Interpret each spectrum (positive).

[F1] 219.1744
major (>50%):
83.0491 [C5H7O+],121.1011 [C9H13+]
minor (<10%):
88.0393,122.1044,130.0498
Interpretation: Composition C15H23O+; not identified further. Retention time: 8.2 min. CE 35.

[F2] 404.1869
major (>50%):
186.0195 [C5H9NNaO3S+],404.1866 [C20H31NNaO4S+ precursor]
moderate (10-50%):
152.0320 [C5H7NNaO3+],241.1563 [C15H22NaO+],316.1705 [C17H27NNaOS+],362.1757 [C18H29NNaO3S+]
minor (<10%):
119.0856 [C9H11+],121.1012 [C9H13+],275.1437 [C15H24NaOS+],314.2958
Interpretation: Ion C20H31NNaO4S+, likely [M+Na]+ of C20H31NO4S; structure open. Retention time: 8.2 min. CE 35.

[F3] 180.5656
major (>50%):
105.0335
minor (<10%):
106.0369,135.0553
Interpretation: Not annotated. Retention time: 8.2 min. CE 35.

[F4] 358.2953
major (>50%):
73.0284 [C3H5O2+],312.2898 [C19H38NO2+],358.2953 [C20H40NO4+ precursor]
moderate (10-50%):
240.2685 [C16H34N+],286.2741 [C17H36NO2+],313.2933
minor (<10%):
57.0699 [C4H9+],116.0706 [C5H10NO2+],130.0863 [C6H12NO2+],287.2772
Interpretation: Ion formula probably C20H40NO4+. Retention time: 8.3 min. CE 35.

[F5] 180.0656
major (>50%):
105.0334 [C7H5O+]
minor (<10%):
106.0368,135.0553
Interpretation: Composition C9H10NO3+; not identified further. Retention time: 8.3 min. CE 35.

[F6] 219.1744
major (>50%):
121.1012 [C9H13+]
moderate (10-50%):
83.0491 [C5H7O+],88.0393,130.0499,219.1745 [C15H23O+ precursor]
minor (<10%):
84.0444,90.0550,122.1045,125.0961 [C8H13O+],177.0913
Interpretation: Composition C15H23O+; not identified further. Retention time: 8.3 min. CE 35.
Candidates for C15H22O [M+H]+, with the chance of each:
- Curlone, C=C1C=CC(C(C)CC(=O)C=C(C)C)CC1: 0.19
- Turmerone, CC(C)=CC(=O)CC(C)C1=CCC(C)=CC1: 0.12
- 2-methyl-6-(4-methylcyclohexa-2,4-dien-1-yl)hept-2-en-4-one, CC(C)=CC(=O)CC(C)C1C=CC(C)=CC1: 0.08
- Tumerone, CC(C)=CC(=O)CC(C)C1=CC=C(C)CC1: 0.03
- none of these: 0.58

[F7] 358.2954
major (>50%):
73.0284 [C3H5O2+],312.2899 [C19H38NO2+],358.2953 [C20H40NO4+ precursor]
moderate (10-50%):
286.2742 [C17H36NO2+],313.2935
minor (<10%):
57.0699 [C4H9+],95.0855 [C7H11+],116.0705 [C5H10NO2+],137.1326 [C10H17+],240.2683 [C16H34N+]
Interpretation: Ion formula probably C20H40NO4+. Retention time: 8.3 min. CE 35.

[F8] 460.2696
major (>50%):
119.0855 [C9H11+]
moderate (10-50%):
135.0804 [C9H11O+]
minor (<10%):
69.0335 [C4H5O+],120.0890,129.0546 [C6H9O3+],147.0652 [C6H11O4+]
Interpretation: Level 4: C26H38NO6+. Retention time: 8.3 min. CE 35.

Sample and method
Acquired on: Thermo Orbitrap Exploris 480
Sample: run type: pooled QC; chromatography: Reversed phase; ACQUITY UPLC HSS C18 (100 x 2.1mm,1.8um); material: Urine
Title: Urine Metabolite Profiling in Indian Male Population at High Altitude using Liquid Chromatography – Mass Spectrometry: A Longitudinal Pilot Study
